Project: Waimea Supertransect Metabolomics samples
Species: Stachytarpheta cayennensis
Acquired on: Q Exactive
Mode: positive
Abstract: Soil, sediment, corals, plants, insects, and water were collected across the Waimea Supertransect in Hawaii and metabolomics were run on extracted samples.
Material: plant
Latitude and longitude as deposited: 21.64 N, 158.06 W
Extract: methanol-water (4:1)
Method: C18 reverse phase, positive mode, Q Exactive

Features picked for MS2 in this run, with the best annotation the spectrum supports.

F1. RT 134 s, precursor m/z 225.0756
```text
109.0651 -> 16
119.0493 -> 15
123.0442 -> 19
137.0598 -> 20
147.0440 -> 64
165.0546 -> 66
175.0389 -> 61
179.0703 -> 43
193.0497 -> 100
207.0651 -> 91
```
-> Ion C11H13O5+, likely [M+H]+ of C11H12O5; structure open.

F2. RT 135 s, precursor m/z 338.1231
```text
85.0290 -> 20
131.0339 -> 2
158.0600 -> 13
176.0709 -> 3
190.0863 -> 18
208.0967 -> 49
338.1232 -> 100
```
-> Composition C16H20NO7+; not identified further.

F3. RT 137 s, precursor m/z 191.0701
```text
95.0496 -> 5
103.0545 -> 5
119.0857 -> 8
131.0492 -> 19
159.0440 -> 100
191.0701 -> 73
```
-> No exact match. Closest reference: Sinapyl alcohol, COc1cc(C=CCO)cc(OC)c1O ([M+H-H2O]+ 193.0859), shifted by -2.0157 (-H2). Ion formula C11H11O3+. The scaffold is a hypothesis.

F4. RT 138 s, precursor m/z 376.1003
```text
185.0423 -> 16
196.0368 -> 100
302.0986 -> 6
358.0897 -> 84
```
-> Ion formula probably C16H19NNaO8+.
Ranked candidates for C16H19NO8 [M+Na]+: O=C(O)C(O)c1cn(C2OC(CO)C(O)C(O)C2O)c2ccccc12 (in silico), p=16%; none of these, p=84%

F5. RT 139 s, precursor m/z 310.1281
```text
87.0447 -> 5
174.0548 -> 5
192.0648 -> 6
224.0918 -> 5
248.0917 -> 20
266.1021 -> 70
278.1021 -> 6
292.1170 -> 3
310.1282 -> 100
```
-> Composition C15H20NO6+; not identified further.
Ranked candidates for C15H19NO6 [M+H]+: methyl 2-amino-3,4-bis(1,3-dioxolan-2-yl)-6-methylbenzoate, COC(=O)c1c(C)cc(C2OCCO2)c(C2OCCO2)c1N, p=9%; CCC1(O)c2cc3n(c(=O)c2COC1O)CCC31OCCO1, p=3%; none of these, p=88%

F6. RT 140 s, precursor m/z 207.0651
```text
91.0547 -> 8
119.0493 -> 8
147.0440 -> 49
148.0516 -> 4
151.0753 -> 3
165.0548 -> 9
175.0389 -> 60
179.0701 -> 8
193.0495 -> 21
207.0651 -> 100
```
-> Composition C11H11O4+; not identified further.

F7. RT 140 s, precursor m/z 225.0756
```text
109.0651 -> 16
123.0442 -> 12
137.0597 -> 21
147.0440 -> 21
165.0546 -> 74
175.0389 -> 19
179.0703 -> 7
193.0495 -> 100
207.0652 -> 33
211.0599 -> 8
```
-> Ion C11H13O5+, likely [M+H]+ of C11H12O5; structure open.
Ranked candidates for C11H12O5 [M+H]+: COC1OC(=O)c2c(O)c(C)c(O)c(C)c21 (in silico), p=7%; COC(=O)C1=COC2OCC34OC3CC1C24, p=6%; COC(=O)c1c(C)cc(=O)c(O)c(O)c1C, p=4%; none of these, p=83%

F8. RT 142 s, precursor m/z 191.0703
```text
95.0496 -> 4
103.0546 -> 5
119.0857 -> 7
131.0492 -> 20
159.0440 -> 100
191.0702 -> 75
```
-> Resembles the [M+H-H2O]+ spectrum of Sinapyl alcohol (COc1cc(C=CCO)cc(OC)c1O, m/z 193.0859); the precursor differs by -H2. Ion formula C11H11O3+. The formula is firmer than the structure.

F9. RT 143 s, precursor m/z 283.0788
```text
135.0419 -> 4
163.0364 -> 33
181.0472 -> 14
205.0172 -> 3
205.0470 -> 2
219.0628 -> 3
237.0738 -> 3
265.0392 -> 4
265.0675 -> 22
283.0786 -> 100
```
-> Ion C11H16NaO7+, likely [M+Na]+ of C11H16O7; structure open. Likely class: Prenol lipids.

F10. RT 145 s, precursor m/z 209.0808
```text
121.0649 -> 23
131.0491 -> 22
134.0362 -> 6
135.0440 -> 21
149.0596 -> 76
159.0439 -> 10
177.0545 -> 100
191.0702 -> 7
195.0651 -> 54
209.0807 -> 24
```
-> Composition C11H13O4+; not identified further.

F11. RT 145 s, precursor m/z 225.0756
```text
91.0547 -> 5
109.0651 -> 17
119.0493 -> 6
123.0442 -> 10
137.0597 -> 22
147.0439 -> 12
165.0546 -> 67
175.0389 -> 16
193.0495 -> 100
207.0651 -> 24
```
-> Composition C11H13O5+; not identified further.

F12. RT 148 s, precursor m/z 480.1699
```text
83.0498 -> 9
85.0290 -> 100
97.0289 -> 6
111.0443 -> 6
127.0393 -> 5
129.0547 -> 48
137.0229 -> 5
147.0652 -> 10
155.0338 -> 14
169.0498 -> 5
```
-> Ion C19H30NO13+, likely [M+NH4]+ of C19H26O13; structure open. Likely class: Organooxygen compounds.

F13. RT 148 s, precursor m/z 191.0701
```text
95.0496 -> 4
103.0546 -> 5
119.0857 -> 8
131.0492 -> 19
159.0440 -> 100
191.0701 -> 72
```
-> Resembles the [M+H-H2O]+ spectrum of Sinapyl alcohol (COc1cc(C=CCO)cc(OC)c1O, m/z 193.0859); the precursor differs by -H2. Ion formula C11H11O3+. The formula is firmer than the structure.

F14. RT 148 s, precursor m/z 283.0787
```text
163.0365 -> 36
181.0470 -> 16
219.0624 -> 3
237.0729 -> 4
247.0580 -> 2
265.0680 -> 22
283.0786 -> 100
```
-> Ion C11H16NaO7+, likely [M+Na]+ of C11H16O7; structure open. Likely class: Prenol lipids.

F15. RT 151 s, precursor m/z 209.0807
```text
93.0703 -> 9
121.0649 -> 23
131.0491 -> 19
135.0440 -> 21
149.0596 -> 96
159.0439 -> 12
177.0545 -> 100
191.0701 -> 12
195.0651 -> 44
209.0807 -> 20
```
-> Composition C11H13O4+; not identified further.

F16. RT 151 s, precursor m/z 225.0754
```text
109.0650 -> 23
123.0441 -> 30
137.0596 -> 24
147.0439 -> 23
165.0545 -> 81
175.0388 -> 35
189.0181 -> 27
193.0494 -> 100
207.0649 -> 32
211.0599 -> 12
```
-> Composition C11H13O5+; not identified further.

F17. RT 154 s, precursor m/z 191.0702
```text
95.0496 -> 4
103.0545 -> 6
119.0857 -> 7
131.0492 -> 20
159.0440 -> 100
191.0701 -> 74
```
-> Level 3: related to the [M+H-H2O]+ ion of Sinapyl alcohol, COc1cc(C=CCO)cc(OC)c1O, with -H2 (-2.0157 Da). That gives C11H11O3+. Treat the relationship as a lead only.

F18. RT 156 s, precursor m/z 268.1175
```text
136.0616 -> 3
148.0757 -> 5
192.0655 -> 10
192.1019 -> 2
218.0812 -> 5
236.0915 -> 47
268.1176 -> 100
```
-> Ion C13H18NO5+, likely [M+H]+ of C13H17NO5; structure open.
Ranked candidates for C13H17NO5 [M+H]+: Dimethachlor Metabolite SYN 530561, COCCN(C(=O)CO)c1c(C)cccc1C(=O)O, p=43%; COCCCN1CC23C=CC(O2)C(C(=O)O)C3C1=O, p=7%; COC(=O)C1=CN(CCO)C(=O)C2C(CO)=CCC12, p=6%; none of these, p=44%

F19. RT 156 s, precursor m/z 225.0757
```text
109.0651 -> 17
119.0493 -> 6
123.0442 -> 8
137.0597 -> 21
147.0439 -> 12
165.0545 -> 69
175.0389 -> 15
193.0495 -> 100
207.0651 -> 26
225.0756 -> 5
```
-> Composition C11H13O5+; not identified further.

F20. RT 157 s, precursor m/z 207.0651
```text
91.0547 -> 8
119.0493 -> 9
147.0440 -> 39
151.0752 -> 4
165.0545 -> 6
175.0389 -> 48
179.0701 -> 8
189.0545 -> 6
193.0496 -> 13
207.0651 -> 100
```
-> Composition C11H11O4+; not identified further.

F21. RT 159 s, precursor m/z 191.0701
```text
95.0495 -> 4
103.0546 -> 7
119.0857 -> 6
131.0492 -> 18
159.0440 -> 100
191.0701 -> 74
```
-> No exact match. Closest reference: Sinapyl alcohol, COc1cc(C=CCO)cc(OC)c1O ([M+H-H2O]+ 193.0859), shifted by -2.0157 (-H2). Ion formula C11H11O3+. The scaffold is a hypothesis.

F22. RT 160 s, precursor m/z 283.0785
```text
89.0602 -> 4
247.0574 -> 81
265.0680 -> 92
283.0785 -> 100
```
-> Ion C11H16NaO7+, likely [M+Na]+ of C11H16O7; structure open. Likely class: Prenol lipids.

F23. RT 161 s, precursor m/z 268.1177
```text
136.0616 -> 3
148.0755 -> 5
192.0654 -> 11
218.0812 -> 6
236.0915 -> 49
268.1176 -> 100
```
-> Ion C13H18NO5+, likely [M+H]+ of C13H17NO5; structure open.
Ranked candidates for C13H17NO5 [M+H]+: Dimethachlor Metabolite SYN 530561, COCCN(C(=O)CO)c1c(C)cccc1C(=O)O, p=43%; COCCCN1CC23C=CC(O2)C(C(=O)O)C3C1=O, p=7%; COC(=O)C1=CN(CCO)C(=O)C2C(CO)=CCC12, p=6%; none of these, p=44%

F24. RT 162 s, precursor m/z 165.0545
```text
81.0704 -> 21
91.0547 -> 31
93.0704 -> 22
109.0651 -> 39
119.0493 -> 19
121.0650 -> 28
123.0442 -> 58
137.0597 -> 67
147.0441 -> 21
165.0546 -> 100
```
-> Composition C9H9O3+; not identified further. May be an in-source fragment.

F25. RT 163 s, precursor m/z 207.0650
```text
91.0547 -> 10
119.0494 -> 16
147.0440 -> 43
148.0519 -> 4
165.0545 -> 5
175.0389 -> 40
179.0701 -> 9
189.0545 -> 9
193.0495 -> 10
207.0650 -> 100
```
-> Composition C11H11O4+; not identified further.

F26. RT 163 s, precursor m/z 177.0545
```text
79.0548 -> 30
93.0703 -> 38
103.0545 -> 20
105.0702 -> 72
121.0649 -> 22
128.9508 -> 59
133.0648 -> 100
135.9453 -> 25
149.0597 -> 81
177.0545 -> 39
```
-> Composition C10H9O3+; not identified further.

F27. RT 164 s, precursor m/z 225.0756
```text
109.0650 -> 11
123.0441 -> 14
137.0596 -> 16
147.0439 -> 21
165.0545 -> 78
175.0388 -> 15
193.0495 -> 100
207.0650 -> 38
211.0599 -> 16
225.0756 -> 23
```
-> Composition C11H13O5+; not identified further.

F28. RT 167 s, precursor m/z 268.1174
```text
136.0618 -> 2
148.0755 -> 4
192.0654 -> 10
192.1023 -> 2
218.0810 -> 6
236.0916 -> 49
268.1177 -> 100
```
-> Ion C13H18NO5+, likely [M+H]+ of C13H17NO5; structure open.
Ranked candidates for C13H17NO5 [M+H]+: Dimethachlor Metabolite SYN 530561, COCCN(C(=O)CO)c1c(C)cccc1C(=O)O, p=43%; COCCCN1CC23C=CC(O2)C(C(=O)O)C3C1=O, p=7%; COC(=O)C1=CN(CCO)C(=O)C2C(CO)=CCC12, p=6%; none of these, p=44%

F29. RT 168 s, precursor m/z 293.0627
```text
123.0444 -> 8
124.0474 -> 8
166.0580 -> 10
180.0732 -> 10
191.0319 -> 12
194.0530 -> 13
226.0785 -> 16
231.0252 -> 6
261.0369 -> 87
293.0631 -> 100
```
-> Composition C12H14NaO7+; not identified further. Another ion of the same compound would help confirm this.

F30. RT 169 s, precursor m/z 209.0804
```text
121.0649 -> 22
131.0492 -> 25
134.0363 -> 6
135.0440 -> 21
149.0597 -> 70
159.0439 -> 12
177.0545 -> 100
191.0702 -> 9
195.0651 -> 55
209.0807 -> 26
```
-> Composition C11H13O4+; not identified further. May be an in-source fragment.

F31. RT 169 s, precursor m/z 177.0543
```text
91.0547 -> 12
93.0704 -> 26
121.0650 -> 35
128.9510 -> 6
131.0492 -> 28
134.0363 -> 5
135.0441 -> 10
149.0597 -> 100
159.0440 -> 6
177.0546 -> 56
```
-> Composition C10H9O3+; not identified further. Likely class: Benzofurans.

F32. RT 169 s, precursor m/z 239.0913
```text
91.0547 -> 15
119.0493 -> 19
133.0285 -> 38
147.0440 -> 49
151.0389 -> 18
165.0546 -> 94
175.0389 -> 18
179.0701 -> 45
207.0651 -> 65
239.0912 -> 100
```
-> Composition C12H15O5+; not identified further.

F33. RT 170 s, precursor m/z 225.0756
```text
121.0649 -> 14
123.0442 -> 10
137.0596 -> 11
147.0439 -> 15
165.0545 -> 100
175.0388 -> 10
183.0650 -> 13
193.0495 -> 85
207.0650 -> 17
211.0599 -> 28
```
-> Composition C11H13O5+; not identified further.

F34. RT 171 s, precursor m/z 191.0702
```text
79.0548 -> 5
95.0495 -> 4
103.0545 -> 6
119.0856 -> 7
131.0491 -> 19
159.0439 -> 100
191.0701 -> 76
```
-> Composition C11H11O3+; not identified further.

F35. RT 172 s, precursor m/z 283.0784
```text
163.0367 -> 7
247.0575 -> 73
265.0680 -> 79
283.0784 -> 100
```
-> Ion C11H16NaO7+, likely [M+Na]+ of C11H16O7; structure open. Likely class: Prenol lipids.

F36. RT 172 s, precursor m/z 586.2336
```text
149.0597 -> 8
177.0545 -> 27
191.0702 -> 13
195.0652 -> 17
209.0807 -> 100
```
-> Ion C23H40NO16+, likely [M+NH4]+ of C23H36O16; structure open. Likely class: Prenol lipids.
Ranked candidates for C23H36O16 [M+NH4]+: COC(=O)C1=COC(OC2OC(COC3OC(CO)C(O)C(O)C3O)C(O)C(O)C2O)C2C(C)(O)CCC12O, p=12%; COC(=O)C1=COC(OC2OC(COC3OC(CO)C(O)C(O)C3O)C(O)C(O)C2O)C2C(C)C(O)CC12O, p=6%; none of these, p=82%

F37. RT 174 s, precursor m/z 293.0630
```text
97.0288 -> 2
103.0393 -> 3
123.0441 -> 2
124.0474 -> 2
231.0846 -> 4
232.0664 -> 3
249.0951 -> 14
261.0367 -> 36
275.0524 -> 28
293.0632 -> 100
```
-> Ion C12H14NaO7+, likely [M+Na]+ of C12H14O7; structure open.

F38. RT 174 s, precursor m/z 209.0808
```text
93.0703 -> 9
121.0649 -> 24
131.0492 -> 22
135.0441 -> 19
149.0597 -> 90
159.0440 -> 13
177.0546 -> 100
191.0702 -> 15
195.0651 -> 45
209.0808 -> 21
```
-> Composition C11H13O4+; not identified further.
